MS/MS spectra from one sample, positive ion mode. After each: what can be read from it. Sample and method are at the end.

{"SpectrumId": 1, "PrecursorMz": 584.5237, "PrecursorCharge": "1+", "Mz": [81.071,83.088,237.218,239.236,285.240,299.259,311.260,313.276,325.282,327.289,339.289,539.546,549.485,566.548], "rel_int": [5,5,4,4,10,4,52,64,4,10,6,4,100,13], "ann": ["C6H9+","","","C16H31O+","","C18H35O3+","C19H35O3+","C19H37O3+","","C20H39O3+","C21H39O3+","","C35H65O4+",""]}
-> Fragments are those of a diacylglycerol. Mass fits DG 16:0_16:1, C35H66O5, as [M+NH4]+. It comes off at 11.5 min.

{"SpectrumId": 2, "PrecursorMz": 606.5437, "PrecursorCharge": "1+", "Mz": [178.132,264.163,265.167,266.249,304.298,524.499,524.521,540.528,552.519,570.523,588.428,588.533,588.564,589.460], "rel_int": [14,10,18,41,65,16,26,15,66,55,14,100,13,26], "ann": ["","","","C17H32NO+","C21H38N+","","C37H66N+","","C38H66NO+","C38H68NO2+","","C38H70NO3+","",""]}
-> Best ion formula, uncertain: C38H72NO4+. Estimated probability 0.80. It comes off at 11.4 min.

{"SpectrumId": 3, "PrecursorMz": 738.5255, "PrecursorCharge": "1+", "Mz": [276.263,366.329,425.372,549.488,558.503,558.528,647.637,661.577,665.638,675.686,703.631,720.594,721.632,738.523], "rel_int": [8,7,5,100,8,6,20,6,13,17,11,18,15,4], "ann": ["","","","C35H65O4+","C33H69NO3P+","C37H68NO2+","","","","","","","","C38H77NO10P+ (precursor)"]}
-> [M+NH4]+ of PG 32:1, C38H73O10P (rule-based lipid annotation). Only the total of carbons and double bonds is known. It comes off at 11.2 min.

{"SpectrumId": 4, "PrecursorMz": 360.3281, "PrecursorCharge": "1+", "Mz": [94.066,136.116,276.235,318.270,318.285], "rel_int": [36,6,100,14,48], "ann": ["C6H8N+","","C18H30NO+","",""]}
-> Ion C24H42NO+, likely [M+H]+ of C24H41NO; structure open. Likely class: Benzene and substituted derivatives. Estimated probability 0.99. It comes off at 11.3 min.
Chance of each structure for C24H41NO [M+H]+: CCCCCCCCCCCC(=O)Nc1c(C(C)C)cccc1C(C)C (in silico): 17%; other: 83%

{"SpectrumId": 5, "PrecursorMz": 800.6206, "PrecursorCharge": "1+", "Mz": [100.113,184.073,339.291,355.300,384.327,401.350,523.467,603.533,621.537,665.590,683.604,701.614,723.671,800.617], "rel_int": [4,9,36,3,29,26,15,29,4,100,15,49,8,25], "ann": ["","","C21H39O3+","","C26H42NO+","","","C39H71O4+","C35H73O8+","","","","","C45H86NO10+ (precursor)"]}
-> Level 4: C45H86NO10+. It comes off at 11.4 min.

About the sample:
Source given for the study: unidentified soil organisms
MS platform: TripleTOF 5600
Material: soil
Method: positive mode, TripleTOF 5600
Dataset: Nitrogen deposition soil samples
